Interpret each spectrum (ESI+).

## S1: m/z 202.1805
62.0606/0.154 [C2H8NO+]
85.0651/0.024 [C5H9O+]
102.0916/0.481 [C5H12NO+]
114.9565/0.024
123.1170/0.023 [C9H15+]
132.9669/0.015
146.1179/0.017 [C7H16NO2+]
171.0630/0.028
178.9604/0.015
202.1806/1.000 [C11H24NO2+ (precursor)]
Result: Level 2: 4-Hydroxy-1-(2-hydroxyethyl)-2,2,6,6-tetramethylpiperidine | C11H23NO2 | [M+H]+ | CC1(C)CC(O)CC(C)(C)N1CCO A positional isomer or stereoisomer could give the same spectrum. RT = 5.0 min

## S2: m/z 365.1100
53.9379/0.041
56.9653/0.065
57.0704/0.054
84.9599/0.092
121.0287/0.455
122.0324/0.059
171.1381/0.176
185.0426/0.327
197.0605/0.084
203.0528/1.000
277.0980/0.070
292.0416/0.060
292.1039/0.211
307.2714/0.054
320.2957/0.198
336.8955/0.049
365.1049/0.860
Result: Not annotated. RT = 5.2 min

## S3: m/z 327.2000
85.0284/0.053 [C4H5O2+]
87.0445/0.035
89.0599/1.000 [C4H9O2+]
98.9844/0.077
121.0286/0.137
133.0862/0.523 [C6H13O3+]
149.0603/0.042 [C9H9O2+]
177.1125/0.095 [C8H17O4+]
215.0708/0.114
295.0493/0.033
Result: [M+H]+ of C14H30O8: heptaethylene glycol, OCCOCCOCCOCCOCCOCCOCCO, or an isomer much like it. Class: Organooxygen compounds. RT = 5.2 min.
Possible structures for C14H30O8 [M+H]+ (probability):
- heptaethylene glycol, OCCOCCOCCOCCOCCOCCOCCO 48%
- something else 52%

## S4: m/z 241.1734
55.0548/0.029 [C4H7+]
58.0657/0.107
77.0172/0.032
81.0702/0.039
83.0858/0.197 [C6H11+]
100.1122/0.799 [C6H14N+]
123.1170/0.039
142.0688/0.036 [C7H12NS+]
159.0952/0.046 [C7H15N2S+]
241.1741/1.000 [C13H25N2S+ (precursor)]
Result: Formula C13H24N2S, ion [M+H]+. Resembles N,N'-Dicyclohexylthiourea (S=C(NC1CCCCC1)NC1CCCCC1) but not peak for peak; possibly an isomer. RT = 4.4 min

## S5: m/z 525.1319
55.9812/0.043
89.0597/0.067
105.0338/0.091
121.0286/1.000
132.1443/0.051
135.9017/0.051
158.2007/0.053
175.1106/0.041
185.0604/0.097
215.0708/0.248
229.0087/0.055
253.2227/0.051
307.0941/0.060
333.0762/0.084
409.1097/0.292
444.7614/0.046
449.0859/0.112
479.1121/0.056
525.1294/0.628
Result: Unassigned. RT = 5.0 min

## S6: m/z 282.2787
57.0705/0.453 [C4H9+]
69.0703/0.187 [C5H9+]
71.0859/0.268 [C5H11+]
74.0603/0.182 [C3H8NO+]
83.0858/0.211 [C6H11+]
85.1015/0.104 [C6H13+]
88.0760/1.000 [C4H10NO+]
89.0599/0.649
90.0631/0.095
95.0857/0.093 [C7H11+]
102.0915/0.549 [C5H12NO+]
115.9644/0.083
116.1072/0.173 [C6H14NO+]
116.9722/0.283
130.1232/0.072 [C7H16NO+]
133.0862/0.188
210.8841/0.088
233.9005/0.559
238.8790/0.216
251.9108/0.101
261.0428/0.269
261.8949/0.621
Result: Likely formula C18H35NO ([M+H]+, ion C18H36NO+). RT = 2.8 min

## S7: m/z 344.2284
87.0443/0.036
89.0599/1.000 [C4H9O2+]
133.0862/0.641 [C6H13O3+]
177.1125/0.145 [C8H17O4+]
327.2018/0.216 [C14H31O8+]
Result: [M+NH4]+ of C14H30O8: heptaethylene glycol, OCCOCCOCCOCCOCCOCCOCCO. Class: Organooxygen compounds. RT = 4.7 min.
Possible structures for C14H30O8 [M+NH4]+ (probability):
- heptaethylene glycol, OCCOCCOCCOCCOCCOCCOCCO 96%
- something else 4%

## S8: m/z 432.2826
73.0288/0.032
87.0443/0.089 [C4H7O2+]
89.0599/1.000 [C4H9O2+]
99.0442/0.032
101.0235/0.085 [C4H5O3+]
133.0862/0.614 [C6H13O3+]
145.0501/0.048 [C6H9O4+]
177.1126/0.179 [C8H17O4+]
415.2539/0.112 [C18H39O10+]
Result: [M+NH4]+ of C18H38O10: Nonaethylene glycol, OCCOCCOCCOCCOCCOCCOCCOCCOCCO, or an isomer much like it. Class: Organooxygen compounds. RT = 3.4 min.
Possible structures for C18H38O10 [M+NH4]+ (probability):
- Nonaethylene glycol, OCCOCCOCCOCCOCCOCCOCCOCCOCCO 43%
- something else 57%

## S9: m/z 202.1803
62.0606/0.175 [C2H8NO+]
85.0651/0.032 [C5H9O+]
102.0915/0.500 [C5H12NO+]
123.1170/0.030 [C9H15+]
146.1179/0.018 [C7H16NO2+]
171.0630/0.060
202.1805/1.000 [C11H24NO2+ (precursor)]
Result: Level 2: 4-Hydroxy-1-(2-hydroxyethyl)-2,2,6,6-tetramethylpiperidine | C11H23NO2 | [M+H]+ | CC1(C)CC(O)CC(C)(C)N1CCO. RT = 4.5 min

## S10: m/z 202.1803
56.9653/0.016
62.0606/0.156 [C2H8NO+]
85.0650/0.026 [C5H9O+]
102.0915/0.489 [C5H12NO+]
123.1171/0.023 [C9H15+]
146.1178/0.015 [C7H16NO2+]
171.0630/0.020
189.0072/0.017
202.1805/1.000 [C11H24NO2+ (precursor)]
Result: Level 2: 4-Hydroxy-1-(2-hydroxyethyl)-2,2,6,6-tetramethylpiperidine | C11H23NO2 | [M+H]+ | OC1CC(C)(C)N(CCO)C(C)(C)C1. RT = 5.5 min

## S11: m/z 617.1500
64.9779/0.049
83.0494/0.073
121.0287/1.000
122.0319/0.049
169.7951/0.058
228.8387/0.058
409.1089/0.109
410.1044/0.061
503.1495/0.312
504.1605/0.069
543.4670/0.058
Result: Not annotated. RT = 5.0 min

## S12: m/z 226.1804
55.0548/0.148 [C4H7+]
57.0705/0.157 [C4H9+]
67.0547/0.142 [C5H7+]
69.0703/0.156 [C5H9+]
81.0702/0.366 [C6H9+]
83.0858/0.442 [C6H11+]
93.0701/0.146 [C7H9+]
95.0857/0.370 [C7H11+]
97.0649/0.100 [C6H9O+]
97.1014/0.231 [C7H13+]
100.1122/0.535
107.0857/0.253 [C8H11+]
109.1012/0.099 [C8H13+]
121.1014/0.222 [C9H13+]
124.1124/0.099 [C8H14N+]
143.1182/0.105
163.1484/0.407 [C12H19+]
173.1328/0.100
180.1750/0.827 [C12H22N+]
181.1590/0.141 [C12H21O+]
198.1857/0.107
226.1807/1.000 [C13H24NO2+ (precursor)]
Result: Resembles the [M+H-H2O]+ spectrum of FA 13:1;O2 (m/z 227.1642); the precursor differs by +HN -O. That gives C13H24NO2+. The formula is firmer than the structure. RT = 5.5 min

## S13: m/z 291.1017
89.0599/0.051
121.0287/1.000
122.0319/0.048
197.0601/0.359 [C13H9O2+]
291.1019/0.573 [C19H15O3+ (precursor)]
Result: Likely formula C19H14O3 ([M+H]+, ion C19H15O3+). Class: Benzene and substituted derivatives. RT = 5.1 min.
Possible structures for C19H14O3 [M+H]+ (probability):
- (4-hydroxyphenyl)-(4-phenoxyphenyl)methanone, O=C(c1ccc(O)cc1)c1ccc(Oc2ccccc2)cc1 13%
- (4-hydroxyphenyl)-[4-(4-hydroxyphenyl)phenyl]methanone, O=C(c1ccc(O)cc1)c1ccc(-c2ccc(O)cc2)cc1 10%
- (2-hydroxyphenyl)-(4-phenoxyphenyl)methanone, O=C(c1ccc(Oc2ccccc2)cc1)c1ccccc1O 5%
- (4-hydroxyphenyl)-(4-hydroxy-3-phenylphenyl)methanone, O=C(c1ccc(O)cc1)c1ccc(O)c(-c2ccccc2)c1 3%
- something else 69%

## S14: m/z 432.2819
87.0442/0.086 [C4H7O2+]
89.0599/1.000 [C4H9O2+]
99.0443/0.040
100.1121/0.033
101.0236/0.109 [C4H5O3+]
133.0862/0.561 [C6H13O3+]
145.0499/0.063 [C6H9O4+]
177.1126/0.157 [C8H17O4+]
415.2548/0.099 [C18H39O10+]
Result: [M+NH4]+ of C18H38O10: Nonaethylene glycol, OCCOCCOCCOCCOCCOCCOCCOCCOCCO, or an isomer much like it. Class: Organooxygen compounds. RT = 4.0 min.
Possible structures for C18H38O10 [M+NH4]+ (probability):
- Nonaethylene glycol, OCCOCCOCCOCCOCCOCCOCCOCCOCCO 43%
- something else 57%

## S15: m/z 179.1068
56.9654/0.049
57.0341/0.792 [C3H5O+]
95.0492/0.061 [C6H7O+]
95.0855/0.027
105.0699/0.033 [C8H9+]
111.0233/0.062
118.9494/0.026
118.9676/0.053
119.9753/0.037
120.9650/0.037
121.0286/0.026
121.9729/0.072
125.0394/0.067
133.0653/0.053 [C9H9O+]
133.1014/0.034 [C10H13+]
151.0757/0.255 [C9H11O2+]
154.0285/0.156
155.9750/0.043
161.0961/0.025
163.0337/0.475
172.0385/0.041
179.1068/1.000 [C11H15O2+ (precursor)]
Result: Likely formula C11H14O2 ([M+H]+, ion C11H15O2+). RT = 5.3 min

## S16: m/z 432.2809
67.9351/0.048
87.0444/0.059 [C4H7O2+]
89.0599/1.000 [C4H9O2+]
101.0235/0.067 [C4H5O3+]
105.9894/0.046
121.0285/0.086
133.0860/0.628 [C6H13O3+]
177.1126/0.088 [C8H17O4+]
328.9502/0.056
383.0788/0.060
Result: [M+NH4]+ of C18H38O10: Nonaethylene glycol, OCCOCCOCCOCCOCCOCCOCCOCCOCCO, or an isomer much like it. RT = 5.3 min.
Possible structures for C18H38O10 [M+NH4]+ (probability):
- Nonaethylene glycol, OCCOCCOCCOCCOCCOCCOCCOCCOCCO 43%
- something else 57%

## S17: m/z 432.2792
62.9822/0.043
87.0444/0.078 [C4H7O2+]
89.0599/1.000 [C4H9O2+]
100.1123/0.046
101.0236/0.088 [C4H5O3+]
133.0862/0.573 [C6H13O3+]
145.0499/0.042 [C6H9O4+]
177.1125/0.145 [C8H17O4+]
415.2538/0.090 [C18H39O10+]
Result: [M+NH4]+ of C18H38O10: Nonaethylene glycol, OCCOCCOCCOCCOCCOCCOCCOCCOCCO, or an isomer much like it. Class: Organooxygen compounds. RT = 4.5 min.
Possible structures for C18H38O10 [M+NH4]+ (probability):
- Nonaethylene glycol, OCCOCCOCCOCCOCCOCCOCCOCCOCCO 43%
- something else 57%

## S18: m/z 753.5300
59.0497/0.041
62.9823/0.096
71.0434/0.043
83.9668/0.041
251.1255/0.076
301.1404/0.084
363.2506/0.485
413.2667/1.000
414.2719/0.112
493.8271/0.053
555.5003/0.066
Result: Unassigned. RT = 4.6 min

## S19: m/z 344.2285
87.0443/0.036
89.0599/1.000 [C4H9O2+]
133.0862/0.606 [C6H13O3+]
177.1125/0.144 [C8H17O4+]
327.2018/0.223 [C14H31O8+]
Result: [M+NH4]+ of C14H30O8: heptaethylene glycol, OCCOCCOCCOCCOCCOCCOCCO. Class: Organooxygen compounds. RT = 4.2 min.
Possible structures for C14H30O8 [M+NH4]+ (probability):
- heptaethylene glycol, OCCOCCOCCOCCOCCOCCOCCO 96%
- something else 4%

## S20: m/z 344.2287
84.9599/0.040
87.0444/0.042 [C4H7O2+]
89.0599/1.000 [C4H9O2+]
121.0287/0.112
133.0862/0.608 [C6H13O3+]
177.1125/0.132 [C8H17O4+]
215.0707/0.094
240.2326/0.053
327.2019/0.245 [C14H31O8+]
Result: [M+NH4]+ of C14H30O8: heptaethylene glycol, OCCOCCOCCOCCOCCOCCOCCO. Class: Organooxygen compounds. RT = 5.2 min.
Possible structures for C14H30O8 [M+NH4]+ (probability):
- heptaethylene glycol, OCCOCCOCCOCCOCCOCCOCCO 95%
- something else 5%

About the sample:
Acquired on: Q Exactive
Method: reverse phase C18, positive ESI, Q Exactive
Run type: blank
Data set: ABX 3D Mouse Plates 1-16
